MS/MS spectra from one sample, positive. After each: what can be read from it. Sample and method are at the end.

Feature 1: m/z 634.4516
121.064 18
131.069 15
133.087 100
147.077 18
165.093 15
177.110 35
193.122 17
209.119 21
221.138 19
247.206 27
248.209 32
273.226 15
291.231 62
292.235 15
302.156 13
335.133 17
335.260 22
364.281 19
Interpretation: The ion is C33H64NO10+. Retention time: 401 s.
Peak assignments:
- 121.064: C8H9O+
- 131.069: C6H11O3+
- 133.087: C6H13O3+
- 193.122: C12H17O2+
- 209.119: C15H15N+•
- 221.138: C10H21O5+
- 247.206: C17H27O+
- 291.231: C19H31O2+
- 335.133: C14H23O9+
- 335.260: C21H35O3+

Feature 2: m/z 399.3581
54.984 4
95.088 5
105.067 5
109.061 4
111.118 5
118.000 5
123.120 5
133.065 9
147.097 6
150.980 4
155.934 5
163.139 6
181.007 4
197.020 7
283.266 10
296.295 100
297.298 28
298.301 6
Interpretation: Likely formula C23H46N2O3 ([M+H]+, ion C23H47N2O3+). Class: Carboxylic acids and derivatives. Retention time: 378 s.
Peak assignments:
- 109.061: C2H9N2O3+
- 133.065: C9H9O+
- 296.295: C19H38NO+
Ranked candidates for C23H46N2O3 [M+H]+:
- pendecamaine, CCCCCCCCCCCCCCCC(=O)NCCC[N+](C)(C)CC(=O)[O-]: 0.50
- none of these: 0.50

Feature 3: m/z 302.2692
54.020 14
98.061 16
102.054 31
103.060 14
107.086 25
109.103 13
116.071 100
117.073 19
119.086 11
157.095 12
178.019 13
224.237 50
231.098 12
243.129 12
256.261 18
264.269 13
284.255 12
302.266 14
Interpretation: The ion is C17H36NO3+. Retention time: 337 s.
Peak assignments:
- 102.054: C4H8NO2+
- 107.086: C8H11+
- 116.071: C5H10NO2+
- 119.086: C9H11+
- 224.237: C15H30N+ (loss of C2H6O3)
- 302.266: C17H36NO3+ (precursor)

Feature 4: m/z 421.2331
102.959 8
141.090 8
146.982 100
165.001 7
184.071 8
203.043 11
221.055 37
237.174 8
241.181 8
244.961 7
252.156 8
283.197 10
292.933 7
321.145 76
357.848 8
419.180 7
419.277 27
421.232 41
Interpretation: Tri(butoxyethyl)phosphate, CCCCOCCOP(=O)(OCCOCCCC)OCCOCCCC or a close isomer (C18H39O7P, [M+Na]+). Class: Organic phosphoric acids and derivatives. Retention time: 386 s.
Peak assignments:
- 141.090: C8H13O2+
- 146.982: C2H5NaO4P+
- 221.055: C6H15NaO5P+
- 241.181: C14H25O3+
- 321.145: C12H27NaO6P+
- 421.232: C18H39NaO7P+ (precursor)
Ranked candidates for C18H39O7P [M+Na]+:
- Tri(butoxyethyl)phosphate, CCCCOCCOP(=O)(OCCOCCCC)OCCOCCCC: 0.45
- tris[2-(2-methylpropoxy)ethyl] phosphate, CC(C)COCCOP(=O)(OCCOCC(C)C)OCCOCC(C)C: 0.10
- tris(6-hydroxyhexyl) phosphate, O=P(OCCCCCCO)(OCCCCCCO)OCCCCCCO: 0.09
- none of these: 0.36

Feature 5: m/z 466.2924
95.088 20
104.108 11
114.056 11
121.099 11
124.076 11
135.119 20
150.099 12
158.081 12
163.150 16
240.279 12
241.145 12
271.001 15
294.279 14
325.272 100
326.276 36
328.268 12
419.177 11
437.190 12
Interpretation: lysophosphatidylethanolamine; LPE 17:1; C22H44NO7P; [M+H]+. Double-bond position and branching are not determined. Retention time: 362 s.
Peak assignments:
- 114.056: C5H8NO2+
- 124.076: C7H10NO+
- 158.081: C7H12NO3+
- 294.279: C19H36NO+
- 325.272: C20H37O3+

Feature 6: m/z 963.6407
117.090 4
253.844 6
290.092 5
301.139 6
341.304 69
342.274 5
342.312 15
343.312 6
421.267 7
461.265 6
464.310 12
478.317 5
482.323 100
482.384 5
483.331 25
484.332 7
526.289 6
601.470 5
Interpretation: The ion is C46H97N2O14P2+. Class: Glycerophospholipids. Retention time: 401 s.
Peak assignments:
- 117.090: C6H13O2+
- 341.304: C21H41O3+
- 478.317: C27H44NO6+
- 482.384: C28H52NO5+

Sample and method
Species named by the depositors: Pseudomonas aeruginosa group
Acquired on: maXis
Material: sputum culture in artificial CF medium
Health: cystic fibrosis
Setting: pH 5.5
Project: WinCF pH Experiments
Accession: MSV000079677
